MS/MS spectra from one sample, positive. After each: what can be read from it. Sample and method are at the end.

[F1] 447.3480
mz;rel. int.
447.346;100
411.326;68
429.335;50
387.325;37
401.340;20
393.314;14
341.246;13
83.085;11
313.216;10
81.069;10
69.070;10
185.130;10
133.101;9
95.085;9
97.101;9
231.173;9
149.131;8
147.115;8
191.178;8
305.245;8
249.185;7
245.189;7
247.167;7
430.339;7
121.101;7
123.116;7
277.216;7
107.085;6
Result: The ion is C28H47O4+. Confidence 0.97.
Fragment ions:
  447.346 C28H47O4+ precursor
  429.335 C28H45O3+ loss of H2O
  411.326 C28H43O2+ loss of 2 H2O
  401.340 C27H45O2+ loss of CH2O2
  393.314 C28H41O+ loss of 3 H2O
  387.325 C26H43O2+ loss of C2H4O2
  277.216 C18H29O2+
  249.185 C16H25O2+
  245.189 C17H25O+
  191.178 C14H23+
  133.101 C10H13+
  123.116 C9H15+
  121.101 C9H13+
  107.085 C8H11+
  97.101 C7H13+
  95.085 C7H11+
  83.085 C6H11+
  81.069 C6H9+
  69.070 C5H9+

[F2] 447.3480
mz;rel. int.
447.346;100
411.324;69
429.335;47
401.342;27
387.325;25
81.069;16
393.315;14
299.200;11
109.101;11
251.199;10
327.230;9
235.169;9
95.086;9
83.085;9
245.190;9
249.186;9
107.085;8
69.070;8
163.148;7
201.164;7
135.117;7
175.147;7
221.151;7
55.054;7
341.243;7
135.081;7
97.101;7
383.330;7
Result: The ion is C28H47O4+. Confidence 0.97.
Fragment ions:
  447.346 C28H47O4+ precursor
  429.335 C28H45O3+ loss of H2O
  411.324 C28H43O2+ loss of 2 H2O
  401.342 C27H45O2+ loss of CH2O2
  393.315 C28H41O+ loss of 3 H2O
  387.325 C26H43O2+ loss of C2H4O2
  383.330 C27H43O+ loss of CH2O2 + H2O
  245.190 C17H25O+
  235.169 C15H23O2+
  201.164 C15H21+
  175.147 C13H19+
  163.148 C12H19+
  135.117 C10H15+
  135.081 C9H11O+
  109.101 C8H13+
  107.085 C8H11+
  97.101 C7H13+
  95.086 C7H11+
  83.085 C6H11+
  81.069 C6H9+
  69.070 C5H9+
  55.054 C4H7+

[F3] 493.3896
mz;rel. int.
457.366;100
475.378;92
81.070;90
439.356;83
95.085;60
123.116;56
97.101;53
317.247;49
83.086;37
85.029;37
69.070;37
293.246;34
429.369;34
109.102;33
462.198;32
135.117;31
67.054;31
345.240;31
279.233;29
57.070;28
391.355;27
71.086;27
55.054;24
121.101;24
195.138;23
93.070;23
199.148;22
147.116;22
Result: Tentative composition C30H53O5+. Confidence 0.87.
Fragment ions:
  475.378 C30H51O4+ loss of H2O
  457.366 C30H49O3+ loss of 2 H2O
  439.356 C30H47O2+ loss of 3 H2O
  391.355 C26H47O2+
  317.247 C21H33O2+
  293.246 C19H33O2+
  199.148 C15H19+
  195.138 C12H19O2+
  147.116 C11H15+
  135.117 C10H15+
  123.116 C9H15+
  121.101 C9H13+
  109.102 C8H13+
  97.101 C7H13+
  95.085 C7H11+
  93.070 C7H9+
  85.029 C4H5O2+
  83.086 C6H11+
  81.070 C6H9+
  71.086 C5H11+
  69.070 C5H9+
  67.054 C5H7+
  57.070 C4H9+
  55.054 C4H7+

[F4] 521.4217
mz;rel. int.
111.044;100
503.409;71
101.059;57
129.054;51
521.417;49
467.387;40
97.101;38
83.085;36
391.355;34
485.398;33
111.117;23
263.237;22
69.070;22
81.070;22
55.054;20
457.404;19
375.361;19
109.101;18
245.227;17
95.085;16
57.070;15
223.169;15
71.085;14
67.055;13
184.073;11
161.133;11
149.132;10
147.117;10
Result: Tentative composition C32H57O5+. This ion alone may not settle the call. Confidence 0.82.
Fragment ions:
  521.417 C32H57O5+ precursor
  503.409 C32H55O4+ loss of H2O
  485.398 C32H53O3+ loss of 2 H2O
  467.387 C32H51O2+ loss of 3 H2O
  457.404 C31H53O2+ loss of CH2O2 + H2O
  375.361 C26H47O+
  263.237 C18H31O+
  245.227 C18H29+
  223.169 C14H23O2+
  184.073 C9H12O4+•
  161.133 C12H17+
  149.132 C11H17+
  147.117 C11H15+
  129.054 C6H9O3+
  111.117 C8H15+
  111.044 C6H7O2+
  109.101 C8H13+
  101.059 C5H9O2+
  97.101 C7H13+
  95.085 C7H11+
  83.085 C6H11+
  81.070 C6H9+
  71.085 C5H11+
  69.070 C5H9+
  67.055 C5H7+
  57.070 C4H9+
  55.054 C4H7+

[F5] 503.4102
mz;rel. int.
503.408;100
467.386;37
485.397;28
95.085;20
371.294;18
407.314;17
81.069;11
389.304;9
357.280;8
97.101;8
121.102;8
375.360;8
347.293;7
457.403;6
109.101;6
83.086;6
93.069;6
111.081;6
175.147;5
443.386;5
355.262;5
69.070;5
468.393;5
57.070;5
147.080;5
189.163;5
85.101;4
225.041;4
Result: The ion is C32H55O4+. Confidence 0.98.
Fragment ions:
  503.408 C32H55O4+ precursor
  485.397 C32H53O3+ loss of H2O
  467.386 C32H51O2+ loss of 2 H2O
  457.403 C31H53O2+ loss of CH2O2
  407.314 C25H43O4+ loss of C7H12
  389.304 C25H41O3+
  371.294 C25H39O2+
  347.293 C23H39O2+
  189.163 C14H21+
  175.147 C13H19+
  147.080 C10H11O+
  121.102 C9H13+
  111.081 C7H11O+
  109.101 C8H13+
  97.101 C7H13+
  95.085 C7H11+
  93.069 C7H9+
  85.101 C6H13+
  83.086 C6H11+
  81.069 C6H9+
  69.070 C5H9+
  57.070 C4H9+

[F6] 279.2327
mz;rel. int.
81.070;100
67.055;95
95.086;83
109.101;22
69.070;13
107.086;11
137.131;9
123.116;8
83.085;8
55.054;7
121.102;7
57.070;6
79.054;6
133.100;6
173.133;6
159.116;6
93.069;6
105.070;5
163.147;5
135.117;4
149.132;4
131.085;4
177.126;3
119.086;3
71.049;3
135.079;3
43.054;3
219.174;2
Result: The ion is C18H31O2+. Likely class: Fatty Acyls. Confidence 1.00.
Fragment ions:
  163.147 C12H19+
  137.131 C10H17+
  135.117 C10H15+
  133.100 C10H13+
  123.116 C9H15+
  121.102 C9H13+
  109.101 C8H13+
  107.086 C8H11+
  105.070 C8H9+
  95.086 C7H11+
  93.069 C7H9+
  83.085 C6H11+
  81.070 C6H9+
  79.054 C6H7+
  69.070 C5H9+
  67.055 C5H7+
  57.070 C4H9+
  55.054 C4H7+

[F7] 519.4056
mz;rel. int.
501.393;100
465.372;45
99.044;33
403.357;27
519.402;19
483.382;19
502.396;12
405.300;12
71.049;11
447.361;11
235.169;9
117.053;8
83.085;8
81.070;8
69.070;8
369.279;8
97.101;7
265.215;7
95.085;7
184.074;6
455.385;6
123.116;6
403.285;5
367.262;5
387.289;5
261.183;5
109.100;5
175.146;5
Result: The ion is C32H55O5+. Confidence 0.96.
Fragment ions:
  519.402 C32H55O5+ precursor
  501.393 C32H53O4+ loss of H2O
  483.382 C32H51O3+ loss of 2 H2O
  465.372 C32H49O2+ loss of 3 H2O
  447.361 C32H47O+ loss of H8O4
  405.300 C25H41O4+
  403.357 C27H47O2+
  403.285 C25H39O4+
  387.289 C25H39O3+
  265.215 C17H29O2+
  235.169 C15H23O2+
  123.116 C9H15+
  109.100 C8H13+
  99.044 C5H7O2+
  97.101 C7H13+
  95.085 C7H11+
  83.085 C6H11+
  81.070 C6H9+
  71.049 C4H7O+
  69.070 C5H9+

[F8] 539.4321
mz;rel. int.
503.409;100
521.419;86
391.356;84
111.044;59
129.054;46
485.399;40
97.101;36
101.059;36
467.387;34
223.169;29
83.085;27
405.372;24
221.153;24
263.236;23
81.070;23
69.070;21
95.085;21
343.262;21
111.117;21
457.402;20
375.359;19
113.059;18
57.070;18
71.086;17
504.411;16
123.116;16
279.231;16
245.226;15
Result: Tentative composition C32H59O6+. Confidence 0.79.
Fragment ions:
  521.419 C32H57O5+ loss of H2O
  503.409 C32H55O4+ loss of 2 H2O
  485.399 C32H53O3+ loss of 3 H2O
  467.387 C32H51O2+ loss of H8O4
  457.402 C31H53O2+ loss of CH6O4
  405.372 C27H49O2+
  391.356 C26H47O2+
  279.231 C18H31O2+
  263.236 C18H31O+
  245.226 C18H29+
  223.169 C14H23O2+
  221.153 C14H21O2+
  129.054 C6H9O3+
  123.116 C9H15+
  113.059 C6H9O2+
  111.117 C8H15+
  111.044 C6H7O2+
  101.059 C5H9O2+
  97.101 C7H13+
  95.085 C7H11+
  83.085 C6H11+
  81.070 C6H9+
  71.086 C5H11+
  69.070 C5H9+
  57.070 C4H9+

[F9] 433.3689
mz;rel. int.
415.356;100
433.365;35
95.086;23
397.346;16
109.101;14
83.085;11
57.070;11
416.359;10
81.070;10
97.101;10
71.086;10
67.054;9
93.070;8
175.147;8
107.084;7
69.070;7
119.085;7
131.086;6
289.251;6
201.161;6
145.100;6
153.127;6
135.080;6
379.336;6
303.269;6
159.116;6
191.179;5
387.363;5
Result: The ion is C28H49O3+. Confidence 0.98.
Fragment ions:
  433.365 C28H49O3+ precursor
  415.356 C28H47O2+ loss of H2O
  397.346 C28H45O+ loss of 2 H2O
  387.363 C27H47O+ loss of CH2O2
  379.336 C28H43+ loss of 3 H2O
  191.179 C14H23+
  175.147 C13H19+
  153.127 C10H17O+
  145.100 C11H13+
  135.080 C9H11O+
  131.086 C10H11+
  119.085 C9H11+
  109.101 C8H13+
  107.084 C8H11+
  97.101 C7H13+
  95.086 C7H11+
  93.070 C7H9+
  83.085 C6H11+
  81.070 C6H9+
  71.086 C5H11+
  69.070 C5H9+
  67.054 C5H7+
  57.070 C4H9+

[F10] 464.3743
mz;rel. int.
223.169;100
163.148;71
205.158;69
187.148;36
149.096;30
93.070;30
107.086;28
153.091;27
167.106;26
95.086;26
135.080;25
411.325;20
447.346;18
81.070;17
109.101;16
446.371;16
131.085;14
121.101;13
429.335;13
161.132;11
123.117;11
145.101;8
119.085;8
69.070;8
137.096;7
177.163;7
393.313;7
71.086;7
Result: Tentative composition C28H50NO4+. Confidence 0.89.
Fragment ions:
  447.346 C28H47O4+ loss of NH3
  429.335 C28H45O3+ loss of H2O + NH3
  411.325 C28H43O2+ loss of 2 H2O + NH3
  223.169 C14H23O2+
  205.158 C14H21O+
  187.148 C14H19+
  177.163 C13H21+
  167.106 C10H15O2+
  163.148 C12H19+
  161.132 C12H17+
  153.091 C9H13O2+
  149.096 C10H13O+
  145.101 C11H13+
  137.096 C9H13O+
  135.080 C9H11O+
  131.085 C10H11+
  123.117 C9H15+
  121.101 C9H13+
  119.085 C9H11+
  109.101 C8H13+
  107.086 C8H11+
  95.086 C7H11+
  93.070 C7H9+
  81.070 C6H9+
  71.086 C5H11+
  69.070 C5H9+

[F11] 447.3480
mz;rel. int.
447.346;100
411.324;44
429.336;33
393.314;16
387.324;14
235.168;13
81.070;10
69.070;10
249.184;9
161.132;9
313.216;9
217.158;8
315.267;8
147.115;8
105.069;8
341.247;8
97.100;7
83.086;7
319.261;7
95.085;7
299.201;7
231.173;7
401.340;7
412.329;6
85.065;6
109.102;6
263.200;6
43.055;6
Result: The ion is C28H47O4+. Confidence 0.97.
Fragment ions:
  447.346 C28H47O4+ precursor
  429.336 C28H45O3+ loss of H2O
  411.324 C28H43O2+ loss of 2 H2O
  401.340 C27H45O2+ loss of CH2O2
  393.314 C28H41O+ loss of 3 H2O
  387.324 C26H43O2+ loss of C2H4O2
  315.267 C22H35O+
  263.200 C17H27O2+
  249.184 C16H25O2+
  231.173 C16H23O+
  217.158 C15H21O+
  161.132 C12H17+
  109.102 C8H13+
  105.069 C8H9+
  97.100 C7H13+
  95.085 C7H11+
  85.065 C5H9O+
  83.086 C6H11+
  81.070 C6H9+
  69.070 C5H9+
  43.055 C3H7+

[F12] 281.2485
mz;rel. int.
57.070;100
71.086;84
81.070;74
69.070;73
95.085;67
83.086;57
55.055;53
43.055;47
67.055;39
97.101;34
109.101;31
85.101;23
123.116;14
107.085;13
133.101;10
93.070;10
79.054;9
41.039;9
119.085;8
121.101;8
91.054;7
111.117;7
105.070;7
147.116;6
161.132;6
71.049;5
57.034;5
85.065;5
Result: Level 4: C18H33O2+.
Fragment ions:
  147.116 C11H15+
  133.101 C10H13+
  123.116 C9H15+
  121.101 C9H13+
  119.085 C9H11+
  111.117 C8H15+
  109.101 C8H13+
  107.085 C8H11+
  105.070 C8H9+
  97.101 C7H13+
  95.085 C7H11+
  93.070 C7H9+
  91.054 C7H7+
  85.101 C6H13+
  85.065 C5H9O+
  83.086 C6H11+
  81.070 C6H9+
  79.054 C6H7+
  71.086 C5H11+
  71.049 C4H7O+
  69.070 C5H9+
  67.055 C5H7+
  57.070 C4H9+
  57.034 C3H5O+
  55.055 C4H7+
  43.055 C3H7+
  41.039 C3H5+

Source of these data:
Organism: Homo sapiens
Mass spectrometer: 6545 Q-TOF LC/MS
Sample: dose: 25 uL injection
Data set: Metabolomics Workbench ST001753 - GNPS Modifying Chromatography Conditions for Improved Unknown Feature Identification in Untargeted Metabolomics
Keywords: GNPS
